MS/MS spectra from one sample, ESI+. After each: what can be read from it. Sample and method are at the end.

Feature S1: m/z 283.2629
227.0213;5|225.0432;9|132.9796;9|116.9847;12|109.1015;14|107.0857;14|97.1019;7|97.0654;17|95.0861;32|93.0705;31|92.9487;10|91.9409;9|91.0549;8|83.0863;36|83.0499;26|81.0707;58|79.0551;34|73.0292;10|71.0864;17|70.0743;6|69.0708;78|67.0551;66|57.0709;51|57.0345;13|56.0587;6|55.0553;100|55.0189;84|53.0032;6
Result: Ion formula C18H35O2+; adduct and structure open. RT 11.1 min.
Peak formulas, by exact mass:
  53.0032 = C3HO+
  55.0189 = C3H3O+
  55.0553 = C4H7+
  57.0345 = C3H5O+
  57.0709 = C4H9+
  67.0551 = C5H7+
  69.0708 = C5H9+
  71.0864 = C5H11+
  73.0292 = C3H5O2+
  79.0551 = C6H7+
  81.0707 = C6H9+
  83.0499 = C5H7O+
  83.0863 = C6H11+
  91.0549 = C7H7+ (C11H28O2 lost)
  93.0705 = C7H9+ (C11H26O2 lost)
  95.0861 = C7H11+ (C11H24O2 lost)
  97.0654 = C6H9O+ (C12H26O lost)
  97.1019 = C7H13+ (C11H22O2 lost)
  107.0857 = C8H11+ (C10H24O2 lost)
  109.1015 = C8H13+ (C10H22O2 lost)

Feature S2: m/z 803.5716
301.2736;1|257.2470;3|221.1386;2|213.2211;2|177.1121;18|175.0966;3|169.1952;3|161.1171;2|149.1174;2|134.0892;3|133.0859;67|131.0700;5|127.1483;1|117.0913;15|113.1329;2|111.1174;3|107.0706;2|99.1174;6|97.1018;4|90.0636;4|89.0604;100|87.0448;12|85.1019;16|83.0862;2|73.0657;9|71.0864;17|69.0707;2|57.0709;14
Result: Ion formula C40H83O15+; adduct and structure open. RT 10.0 min.
Peak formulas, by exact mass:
  57.0709 = C4H9+
  71.0864 = C5H11+
  73.0657 = C4H9O+
  85.1019 = C6H13+
  87.0448 = C4H7O2+
  89.0604 = C4H9O2+
  99.1174 = C7H15+
  117.0913 = C6H13O2+
  133.0859 = C6H13O3+

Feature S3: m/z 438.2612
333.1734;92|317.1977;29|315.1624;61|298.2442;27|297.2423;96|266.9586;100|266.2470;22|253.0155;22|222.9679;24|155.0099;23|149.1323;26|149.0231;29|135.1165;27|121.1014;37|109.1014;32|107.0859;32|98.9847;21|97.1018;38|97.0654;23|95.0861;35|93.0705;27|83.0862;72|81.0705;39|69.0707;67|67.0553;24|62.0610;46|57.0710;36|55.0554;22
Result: [M+H]+ of LPE 15:1, C20H40NO7P (rule-based lipid annotation). The chain is known only by its carbons and double bonds. RT 10.0 min.
Peak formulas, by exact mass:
  55.0554 = C4H7+
  57.0710 = C4H9+
  62.0610 = C2H8NO+
  67.0553 = C5H7+
  69.0707 = C5H9+
  81.0705 = C6H9+
  83.0862 = C6H11+
  93.0705 = C7H9+
  95.0861 = C7H11+
  97.0654 = C6H9O+
  97.1018 = C7H13+
  98.9847 = H4O4P+
  107.0859 = C8H11+
  109.1014 = C8H13+
  121.1014 = C9H13+

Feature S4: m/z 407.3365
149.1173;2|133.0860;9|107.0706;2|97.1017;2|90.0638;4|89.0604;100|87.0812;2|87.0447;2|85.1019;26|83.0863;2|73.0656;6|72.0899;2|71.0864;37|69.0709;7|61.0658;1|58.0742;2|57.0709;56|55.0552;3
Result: Likely formula C22H46O6 ([M+H]+, ion C22H47O6+). Class: Organooxygen compounds. RT 10.7 min.
Structure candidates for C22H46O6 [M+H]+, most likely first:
  CCCCCCCCCCOCC(C)OCC(C)OCCOCCOCCO (in silico): 0.15
  none of these: 0.85
Peak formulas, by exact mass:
  57.0709 = C4H9+
  69.0709 = C5H9+
  71.0864 = C5H11+
  73.0656 = C4H9O+
  85.1019 = C6H13+

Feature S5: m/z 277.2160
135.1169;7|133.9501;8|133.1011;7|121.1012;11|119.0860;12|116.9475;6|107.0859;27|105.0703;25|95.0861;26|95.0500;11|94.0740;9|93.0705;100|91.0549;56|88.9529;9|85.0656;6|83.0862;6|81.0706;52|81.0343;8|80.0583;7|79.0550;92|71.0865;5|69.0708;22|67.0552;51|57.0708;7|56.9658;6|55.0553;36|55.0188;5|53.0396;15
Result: Ion formula C18H29O2+; adduct and structure open. RT 10.4 min.
Peak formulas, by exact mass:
  53.0396 = C4H5+
  55.0188 = C3H3O+
  55.0553 = C4H7+
  57.0708 = C4H9+
  67.0552 = C5H7+
  69.0708 = C5H9+
  71.0865 = C5H11+
  79.0550 = C6H7+ (C12H22O2 lost)
  81.0343 = C5H5O+ (C13H24O lost)
  81.0706 = C6H9+ (C12H20O2 lost)
  83.0862 = C6H11+ (C12H18O2 lost)
  85.0656 = C5H9O+ (C13H20O lost)
  91.0549 = C7H7+ (C11H22O2 lost)
  93.0705 = C7H9+ (C11H20O2 lost)
  95.0500 = C6H7O+ (C12H22O lost)
  95.0861 = C7H11+ (C11H18O2 lost)
  105.0703 = C8H9+ (C10H20O2 lost)
  107.0859 = C8H11+ (C10H18O2 lost)
  119.0860 = C9H11+ (C9H18O2 lost)
  121.1012 = C9H13+ (C9H16O2 lost)
  133.1011 = C10H13+ (C8H16O2 lost)
  135.1169 = C10H15+ (C8H14O2 lost)

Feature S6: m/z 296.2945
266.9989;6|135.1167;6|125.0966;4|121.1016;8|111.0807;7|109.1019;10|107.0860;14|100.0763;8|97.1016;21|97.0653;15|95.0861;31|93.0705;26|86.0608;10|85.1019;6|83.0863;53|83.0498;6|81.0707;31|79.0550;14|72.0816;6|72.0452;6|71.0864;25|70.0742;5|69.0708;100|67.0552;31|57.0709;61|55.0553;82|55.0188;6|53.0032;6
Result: Ion formula C19H38NO+; adduct and structure open. RT 12.1 min.
Peak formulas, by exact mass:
  53.0032 = C3HO+
  55.0188 = C3H3O+
  55.0553 = C4H7+
  57.0709 = C4H9+
  67.0552 = C5H7+
  69.0708 = C5H9+
  71.0864 = C5H11+
  72.0452 = C3H6NO+
  72.0816 = C4H10N+
  79.0550 = C6H7+
  81.0707 = C6H9+
  83.0498 = C5H7O+
  83.0863 = C6H11+
  85.1019 = C6H13+
  86.0608 = C4H8NO+
  93.0705 = C7H9+
  95.0861 = C7H11+
  97.0653 = C6H9O+ (C13H29N lost)
  97.1016 = C7H13+ (C12H25NO lost)
  100.0763 = C5H10NO+ (C14H28 lost)
  107.0860 = C8H11+ (C11H27NO lost)
  109.1019 = C8H13+ (C11H25NO lost)
  111.0807 = C7H11O+ (C12H27N lost)
  121.1016 = C9H13+ (C10H25NO lost)
  125.0966 = C8H13O+ (C11H25N lost)
  135.1167 = C10H15+ (C9H23NO lost)

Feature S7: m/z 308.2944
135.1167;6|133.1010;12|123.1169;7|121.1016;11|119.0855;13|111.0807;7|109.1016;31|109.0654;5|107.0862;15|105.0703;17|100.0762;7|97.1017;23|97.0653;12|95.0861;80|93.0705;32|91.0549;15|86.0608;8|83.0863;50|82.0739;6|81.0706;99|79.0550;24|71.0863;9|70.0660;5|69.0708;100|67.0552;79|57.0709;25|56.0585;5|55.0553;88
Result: Ion formula C20H38NO+; adduct and structure open. RT 12.1 min.
Peak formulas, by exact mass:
  55.0553 = C4H7+
  57.0709 = C4H9+
  67.0552 = C5H7+
  69.0708 = C5H9+
  70.0660 = C4H8N+
  71.0863 = C5H11+
  79.0550 = C6H7+
  81.0706 = C6H9+
  83.0863 = C6H11+
  86.0608 = C4H8NO+
  91.0549 = C7H7+
  93.0705 = C7H9+
  95.0861 = C7H11+
  97.0653 = C6H9O+
  97.1017 = C7H13+
  100.0762 = C5H10NO+
  105.0703 = C8H9+
  107.0862 = C8H11+
  109.0654 = C7H9O+ (C13H29N lost)
  109.1016 = C8H13+ (C12H25NO lost)
  111.0807 = C7H11O+ (C13H27N lost)
  119.0855 = C9H11+ (C11H27NO lost)
  121.1016 = C9H13+ (C11H25NO lost)
  123.1169 = C9H15+ (C11H23NO lost)
  133.1010 = C10H13+ (C10H25NO lost)
  135.1167 = C10H15+ (C10H23NO lost)

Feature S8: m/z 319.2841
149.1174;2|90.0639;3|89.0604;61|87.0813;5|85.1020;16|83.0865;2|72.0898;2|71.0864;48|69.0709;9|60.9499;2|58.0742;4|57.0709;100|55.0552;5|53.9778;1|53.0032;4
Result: Neutral formula C18H38O4 ([M+H]+); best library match Triethylene Glycol Monododecyl Ether, SMILES CCCCCCCCCCCCOCCOCCOCCO. Chain, branch and double-bond positions are not determined. RT 11.0 min.
Peak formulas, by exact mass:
  57.0709 = C4H9+
  69.0709 = C5H9+
  71.0864 = C5H11+
  85.1020 = C6H13+

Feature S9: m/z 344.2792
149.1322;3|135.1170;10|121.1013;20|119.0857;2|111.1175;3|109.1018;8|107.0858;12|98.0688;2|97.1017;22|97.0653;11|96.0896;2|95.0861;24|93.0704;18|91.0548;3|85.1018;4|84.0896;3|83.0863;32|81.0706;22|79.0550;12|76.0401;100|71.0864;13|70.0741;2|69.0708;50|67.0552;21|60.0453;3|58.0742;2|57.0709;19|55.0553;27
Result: Ion formula C19H38NO4+; adduct and structure open. RT 11.3 min.
Peak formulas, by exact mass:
  55.0553 = C4H7+
  57.0709 = C4H9+
  67.0552 = C5H7+
  69.0708 = C5H9+
  71.0864 = C5H11+
  76.0401 = C2H6NO2+
  79.0550 = C6H7+
  81.0706 = C6H9+
  83.0863 = C6H11+
  85.1018 = C6H13+
  93.0704 = C7H9+
  95.0861 = C7H11+
  97.0653 = C6H9O+
  97.1017 = C7H13+
  107.0858 = C8H11+
  109.1018 = C8H13+
  121.1013 = C9H13+
  135.1170 = C10H15+

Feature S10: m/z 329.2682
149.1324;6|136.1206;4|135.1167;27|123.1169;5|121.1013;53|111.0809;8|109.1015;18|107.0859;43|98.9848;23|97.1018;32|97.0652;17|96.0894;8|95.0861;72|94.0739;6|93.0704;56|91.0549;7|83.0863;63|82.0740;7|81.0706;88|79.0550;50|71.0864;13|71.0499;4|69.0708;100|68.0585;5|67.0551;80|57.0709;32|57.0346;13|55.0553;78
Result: Likely formula C19H36O4 ([M+H]+, ion C19H37O4+). Class: Fatty Acyls. RT 10.1 min.
Peak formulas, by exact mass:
  55.0553 = C4H7+
  57.0346 = C3H5O+
  57.0709 = C4H9+
  67.0551 = C5H7+
  69.0708 = C5H9+
  71.0864 = C5H11+
  79.0550 = C6H7+
  81.0706 = C6H9+
  83.0863 = C6H11+
  91.0549 = C7H7+
  93.0704 = C7H9+
  95.0861 = C7H11+
  97.0652 = C6H9O+
  97.1018 = C7H13+
  107.0859 = C8H11+
  109.1015 = C8H13+
  111.0809 = C7H11O+
  121.1013 = C9H13+
  123.1169 = C9H15+
  135.1167 = C10H15+ (C9H22O4 lost)
  149.1324 = C11H17+ (C8H20O4 lost)

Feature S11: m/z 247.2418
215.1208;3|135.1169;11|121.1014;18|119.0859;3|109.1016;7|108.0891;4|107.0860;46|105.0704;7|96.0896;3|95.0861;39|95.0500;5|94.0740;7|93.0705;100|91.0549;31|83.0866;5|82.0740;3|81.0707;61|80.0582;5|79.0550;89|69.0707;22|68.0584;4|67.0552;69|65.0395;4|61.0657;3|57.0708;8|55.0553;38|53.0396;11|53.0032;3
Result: Ion formula C18H31+; adduct and structure open. RT 11.9 min.
Structure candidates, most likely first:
  octadeca-3,6,9,12-tetraene, CCC=CCC=CCC=CCC=CCCCCC as [M+H]+: 0.19
  octadeca-7,9,12-trien-6-ol, CCCCCC=CCC=CC=CC(O)CCCCC as [M+H-H2O]+: 0.07
  none of these: 0.74
Peak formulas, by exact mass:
  53.0396 = C4H5+ (C14H26 lost)
  55.0553 = C4H7+ (C14H24 lost)
  57.0708 = C4H9+ (C14H22 lost)
  67.0552 = C5H7+ (C13H24 lost)
  69.0707 = C5H9+ (C13H22 lost)
  79.0550 = C6H7+ (C12H24 lost)
  81.0707 = C6H9+ (C12H22 lost)
  83.0866 = C6H11+ (C12H20 lost)
  91.0549 = C7H7+ (C11H24 lost)
  93.0705 = C7H9+ (C11H22 lost)
  95.0861 = C7H11+ (C11H20 lost)
  105.0704 = C8H9+ (C10H22 lost)
  107.0860 = C8H11+ (C10H20 lost)
  109.1016 = C8H13+ (C10H18 lost)
  121.1014 = C9H13+ (C9H18 lost)
  135.1169 = C10H15+ (C8H16 lost)

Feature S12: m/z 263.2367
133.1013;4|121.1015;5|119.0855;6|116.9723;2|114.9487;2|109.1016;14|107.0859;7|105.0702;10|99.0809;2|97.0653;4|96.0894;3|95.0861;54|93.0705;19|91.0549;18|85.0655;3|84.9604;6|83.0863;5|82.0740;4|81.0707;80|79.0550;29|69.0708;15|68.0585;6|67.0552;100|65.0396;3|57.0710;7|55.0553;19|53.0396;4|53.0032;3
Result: Ion formula C18H31O+; adduct and structure open. Class: Fatty Acyls. Possibly formed in the source. RT 11.0 min.
Peak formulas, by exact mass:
  55.0553 = C4H7+
  57.0710 = C4H9+
  67.0552 = C5H7+ (C13H24O lost)
  69.0708 = C5H9+ (C13H22O lost)
  79.0550 = C6H7+ (C12H24O lost)
  81.0707 = C6H9+ (C12H22O lost)
  83.0863 = C6H11+ (C12H20O lost)
  91.0549 = C7H7+ (C11H24O lost)
  93.0705 = C7H9+ (C11H22O lost)
  95.0861 = C7H11+ (C11H20O lost)
  105.0702 = C8H9+ (C10H22O lost)
  107.0859 = C8H11+ (C10H20O lost)
  109.1016 = C8H13+ (C10H18O lost)
  119.0855 = C9H11+ (C9H20O lost)
  121.1015 = C9H13+ (C9H18O lost)

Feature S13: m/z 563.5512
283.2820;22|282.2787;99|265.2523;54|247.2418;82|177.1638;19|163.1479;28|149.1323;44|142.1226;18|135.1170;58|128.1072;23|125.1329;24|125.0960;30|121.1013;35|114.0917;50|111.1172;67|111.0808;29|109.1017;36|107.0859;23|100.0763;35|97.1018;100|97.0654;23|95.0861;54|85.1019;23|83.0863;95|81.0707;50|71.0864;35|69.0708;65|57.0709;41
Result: Ion formula C36H71N2O2+; adduct and structure open. Class: Fatty Acyls. RT 12.1 min.
Peak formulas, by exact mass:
  57.0709 = C4H9+
  69.0708 = C5H9+
  71.0864 = C5H11+
  81.0707 = C6H9+
  83.0863 = C6H11+
  85.1019 = C6H13+
  95.0861 = C7H11+
  97.0654 = C6H9O+
  97.1018 = C7H13+
  100.0763 = C5H10NO+
  107.0859 = C8H11+
  109.1017 = C8H13+
  111.0808 = C7H11O+
  111.1172 = C8H15+
  114.0917 = C6H12NO+
  121.1013 = C9H13+
  125.0960 = C8H13O+
  125.1329 = C9H17+
  128.1072 = C7H14NO+
  135.1170 = C10H15+
  142.1226 = C8H16NO+

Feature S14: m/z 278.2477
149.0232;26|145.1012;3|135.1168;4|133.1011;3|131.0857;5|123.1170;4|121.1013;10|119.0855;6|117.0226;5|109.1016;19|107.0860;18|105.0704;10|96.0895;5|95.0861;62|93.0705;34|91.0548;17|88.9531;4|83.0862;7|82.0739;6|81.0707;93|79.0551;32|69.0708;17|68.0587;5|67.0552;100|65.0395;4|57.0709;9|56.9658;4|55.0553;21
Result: Ion formula C18H32NO+; adduct and structure open. RT 11.1 min.
Peak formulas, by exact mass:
  55.0553 = C4H7+
  57.0709 = C4H9+
  65.0395 = C5H5+
  67.0552 = C5H7+
  69.0708 = C5H9+
  79.0551 = C6H7+ (C12H25NO lost)
  81.0707 = C6H9+ (C12H23NO lost)
  83.0862 = C6H11+ (C12H21NO lost)
  91.0548 = C7H7+ (C11H25NO lost)
  93.0705 = C7H9+ (C11H23NO lost)
  95.0861 = C7H11+ (C11H21NO lost)
  105.0704 = C8H9+ (C10H23NO lost)
  107.0860 = C8H11+ (C10H21NO lost)
  109.1016 = C8H13+ (C10H19NO lost)
  119.0855 = C9H11+ (C9H21NO lost)
  121.1013 = C9H13+ (C9H19NO lost)
  123.1170 = C9H15+ (C9H17NO lost)
  131.0857 = C10H11+ (C8H21NO lost)
  135.1168 = C10H15+ (C8H17NO lost)

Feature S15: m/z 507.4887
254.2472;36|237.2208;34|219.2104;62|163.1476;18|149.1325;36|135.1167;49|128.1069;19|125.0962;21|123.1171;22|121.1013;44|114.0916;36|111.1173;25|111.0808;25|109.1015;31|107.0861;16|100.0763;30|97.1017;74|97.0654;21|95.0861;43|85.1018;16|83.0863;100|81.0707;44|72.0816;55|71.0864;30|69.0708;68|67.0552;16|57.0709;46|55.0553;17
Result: Ion formula C32H63N2O2+; adduct and structure open. RT 11.2 min.
Peak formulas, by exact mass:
  55.0553 = C4H7+
  57.0709 = C4H9+
  67.0552 = C5H7+
  69.0708 = C5H9+
  71.0864 = C5H11+
  72.0816 = C4H10N+
  81.0707 = C6H9+
  83.0863 = C6H11+
  85.1018 = C6H13+
  95.0861 = C7H11+
  97.0654 = C6H9O+
  97.1017 = C7H13+
  100.0763 = C5H10NO+
  107.0861 = C8H11+
  109.1015 = C8H13+
  111.0808 = C7H11O+
  111.1173 = C8H15+
  114.0916 = C6H12NO+
  121.1013 = C9H13+
  123.1171 = C9H15+
  125.0962 = C8H13O+
  128.1069 = C7H14NO+
  135.1167 = C10H15+
  149.1325 = C11H17+

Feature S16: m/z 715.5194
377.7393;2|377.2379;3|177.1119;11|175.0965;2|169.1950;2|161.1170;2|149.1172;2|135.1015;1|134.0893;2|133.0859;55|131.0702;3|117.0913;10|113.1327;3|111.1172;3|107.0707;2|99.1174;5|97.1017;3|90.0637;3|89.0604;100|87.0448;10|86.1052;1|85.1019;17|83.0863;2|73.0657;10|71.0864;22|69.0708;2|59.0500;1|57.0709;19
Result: Ion formula C36H75O13+; adduct and structure open. RT 10.1 min.
Peak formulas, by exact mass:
  57.0709 = C4H9+
  71.0864 = C5H11+
  73.0657 = C4H9O+
  85.1019 = C6H13+
  87.0448 = C4H7O2+
  89.0604 = C4H9O2+
  99.1174 = C7H15+
  117.0913 = C6H13O2+
  133.0859 = C6H13O3+

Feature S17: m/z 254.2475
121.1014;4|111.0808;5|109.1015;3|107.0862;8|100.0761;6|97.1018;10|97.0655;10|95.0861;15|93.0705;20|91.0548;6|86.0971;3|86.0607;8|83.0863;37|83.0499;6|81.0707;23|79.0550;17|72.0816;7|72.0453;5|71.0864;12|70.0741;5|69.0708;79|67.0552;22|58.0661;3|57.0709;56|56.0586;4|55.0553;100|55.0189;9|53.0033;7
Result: Ion formula C16H32NO+; adduct and structure open. RT 11.1 min.
Peak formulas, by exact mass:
  53.0033 = C3HO+
  55.0189 = C3H3O+ (C13H29N lost)
  55.0553 = C4H7+ (C12H25NO lost)
  57.0709 = C4H9+ (C12H23NO lost)
  67.0552 = C5H7+ (C11H25NO lost)
  69.0708 = C5H9+ (C11H23NO lost)
  71.0864 = C5H11+ (C11H21NO lost)
  72.0453 = C3H6NO+ (C13H26 lost)
  72.0816 = C4H10N+ (C12H22O lost)
  79.0550 = C6H7+ (C10H25NO lost)
  81.0707 = C6H9+ (C10H23NO lost)
  83.0499 = C5H7O+ (C11H25N lost)
  83.0863 = C6H11+ (C10H21NO lost)
  86.0607 = C4H8NO+ (C12H24 lost)
  91.0548 = C7H7+ (C9H25NO lost)
  93.0705 = C7H9+ (C9H23NO lost)
  95.0861 = C7H11+ (C9H21NO lost)
  97.0655 = C6H9O+ (C10H23N lost)
  97.1018 = C7H13+ (C9H19NO lost)
  100.0761 = C5H10NO+ (C11H22 lost)
  107.0862 = C8H11+ (C8H21NO lost)
  111.0808 = C7H11O+ (C9H21N lost)
  121.1014 = C9H13+ (C7H19NO lost)

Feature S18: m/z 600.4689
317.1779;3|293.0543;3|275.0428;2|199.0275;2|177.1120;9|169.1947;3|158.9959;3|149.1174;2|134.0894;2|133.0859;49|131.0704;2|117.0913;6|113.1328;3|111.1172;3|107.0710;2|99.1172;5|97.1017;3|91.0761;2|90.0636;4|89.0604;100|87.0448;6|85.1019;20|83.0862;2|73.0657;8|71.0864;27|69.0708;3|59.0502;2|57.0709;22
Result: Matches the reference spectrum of Polidocanol. Formula C30H62O10, ion [M+NH4]+, structure CCCCCCCCCCCCOCCOCCOCCOCCOCCOCCOCCOCCOCCO. Chain isomers are possible. RT 10.5 min.
Peak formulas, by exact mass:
  57.0709 = C4H9+
  69.0708 = C5H9+
  71.0864 = C5H11+
  73.0657 = C4H9O+
  83.0862 = C6H11+
  85.1019 = C6H13+
  87.0448 = C4H7O2+
  89.0604 = C4H9O2+
  91.0761 = C4H11O2+
  97.1017 = C7H13+
  99.1172 = C7H15+
  107.0710 = C4H11O3+
  111.1172 = C8H15+
  113.1328 = C8H17+
  117.0913 = C6H13O2+
  131.0704 = C6H11O3+
  133.0859 = C6H13O3+

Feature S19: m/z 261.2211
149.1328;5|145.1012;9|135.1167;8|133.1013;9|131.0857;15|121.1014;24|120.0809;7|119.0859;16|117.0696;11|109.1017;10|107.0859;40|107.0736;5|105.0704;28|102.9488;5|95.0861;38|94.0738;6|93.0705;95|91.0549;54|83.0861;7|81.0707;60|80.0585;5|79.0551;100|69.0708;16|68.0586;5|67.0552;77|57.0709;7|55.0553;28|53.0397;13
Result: Ion formula C18H29O+; adduct and structure open. RT 10.6 min.
Peak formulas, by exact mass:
  53.0397 = C4H5+
  55.0553 = C4H7+
  57.0709 = C4H9+
  67.0552 = C5H7+ (C13H22O lost)
  69.0708 = C5H9+ (C13H20O lost)
  79.0551 = C6H7+ (C12H22O lost)
  81.0707 = C6H9+ (C12H20O lost)
  83.0861 = C6H11+ (C12H18O lost)
  91.0549 = C7H7+ (C11H22O lost)
  93.0705 = C7H9+ (C11H20O lost)
  95.0861 = C7H11+ (C11H18O lost)
  105.0704 = C8H9+ (C10H20O lost)
  107.0859 = C8H11+ (C10H18O lost)
  109.1017 = C8H13+ (C10H16O lost)
  117.0696 = C9H9+ (C9H20O lost)
  119.0859 = C9H11+ (C9H18O lost)
  121.1014 = C9H13+ (C9H16O lost)
  131.0857 = C10H11+ (C8H18O lost)
  133.1013 = C10H13+ (C8H16O lost)
  135.1167 = C10H15+ (C8H14O lost)
  145.1012 = C11H13+ (C7H16O lost)
  149.1328 = C11H17+ (C7H12O lost)

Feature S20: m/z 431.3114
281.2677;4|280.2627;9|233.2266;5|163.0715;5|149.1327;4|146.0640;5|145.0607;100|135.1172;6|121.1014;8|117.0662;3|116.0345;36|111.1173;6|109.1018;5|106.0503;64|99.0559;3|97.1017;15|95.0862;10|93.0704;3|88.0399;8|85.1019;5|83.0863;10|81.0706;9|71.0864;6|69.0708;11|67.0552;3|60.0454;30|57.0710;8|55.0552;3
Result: Likely formula C22H42N2O6 ([M+H]+, ion C22H43N2O6+). RT 11.0 min.
Structure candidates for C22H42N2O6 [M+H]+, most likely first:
  N-3-hydroxy-13-methyl-hexadecanoyl glycyl-serine, CC(C)CCCCCCCCCCCC(O)CC(=O)NCC(=O)NC(CO)C(=O)O: 0.10
  none of these: 0.90
Peak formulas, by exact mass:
  57.0710 = C4H9+
  60.0454 = C2H6NO+
  69.0708 = C5H9+
  71.0864 = C5H11+
  81.0706 = C6H9+
  83.0863 = C6H11+
  85.1019 = C6H13+
  88.0399 = C3H6NO2+
  95.0862 = C7H11+
  97.1017 = C7H13+
  106.0503 = C3H8NO3+
  109.1018 = C8H13+
  111.1173 = C8H15+
  116.0345 = C4H6NO3+
  121.1014 = C9H13+
  135.1172 = C10H15+
  145.0607 = C5H9N2O3+
  149.1327 = C11H17+
  163.0715 = C5H11N2O4+

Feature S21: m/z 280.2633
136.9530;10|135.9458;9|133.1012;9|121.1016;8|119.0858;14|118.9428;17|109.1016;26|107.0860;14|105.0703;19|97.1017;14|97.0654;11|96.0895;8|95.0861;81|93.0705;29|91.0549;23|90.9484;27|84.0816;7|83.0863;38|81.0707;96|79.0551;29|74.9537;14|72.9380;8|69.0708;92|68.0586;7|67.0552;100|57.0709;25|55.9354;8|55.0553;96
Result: Ion formula C18H34NO+; adduct and structure open. Class: Fatty Acyls. RT 11.4 min.
Peak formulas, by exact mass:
  55.0553 = C4H7+
  57.0709 = C4H9+
  67.0552 = C5H7+
  69.0708 = C5H9+
  79.0551 = C6H7+
  81.0707 = C6H9+ (C12H25NO lost)
  83.0863 = C6H11+ (C12H23NO lost)
  84.0816 = C5H10N+ (C13H24O lost)
  91.0549 = C7H7+ (C11H27NO lost)
  93.0705 = C7H9+ (C11H25NO lost)
  95.0861 = C7H11+ (C11H23NO lost)
  97.0654 = C6H9O+ (C12H25N lost)
  97.1017 = C7H13+ (C11H21NO lost)
  105.0703 = C8H9+ (C10H25NO lost)
  107.0860 = C8H11+ (C10H23NO lost)
  109.1016 = C8H13+ (C10H21NO lost)
  119.0858 = C9H11+ (C9H23NO lost)
  121.1016 = C9H13+ (C9H21NO lost)
  133.1012 = C10H13+ (C8H21NO lost)

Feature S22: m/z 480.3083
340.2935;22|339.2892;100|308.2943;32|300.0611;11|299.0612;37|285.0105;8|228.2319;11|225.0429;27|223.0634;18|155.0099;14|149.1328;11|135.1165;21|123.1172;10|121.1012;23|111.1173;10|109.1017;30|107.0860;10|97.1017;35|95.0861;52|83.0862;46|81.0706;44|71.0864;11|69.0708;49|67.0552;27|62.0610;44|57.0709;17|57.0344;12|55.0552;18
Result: LPE 18:1, C23H46NO7P, [M+H]+; lysophosphatidylethanolamine by its class-specific fragments. Double-bond position and branching are not determined. RT 11.2 min.
Peak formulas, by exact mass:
  55.0552 = C4H7+
  57.0344 = C3H5O+
  57.0709 = C4H9+
  62.0610 = C2H8NO+
  67.0552 = C5H7+
  69.0708 = C5H9+
  71.0864 = C5H11+
  81.0706 = C6H9+
  83.0862 = C6H11+
  95.0861 = C7H11+
  97.1017 = C7H13+
  107.0860 = C8H11+
  109.1017 = C8H13+
  111.1173 = C8H15+
  121.1012 = C9H13+
  123.1172 = C9H15+
  149.1328 = C11H17+

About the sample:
Organism or sample type: Desmonostoc muscorum
MS platform: Q Exactive Focus
Preparation in this study: SPE fractionation with n-hexane, ethyl acetate and methanol; analysed on a Q Exactive Focus.
Run details: method: Q Exactive Focus; material: cyanobacterial biomass extract; strain: LEGE 12446
Dataset: Desmonostoc muscorum LEGE 12446
Tags: Cyanobacteria, Natural Products
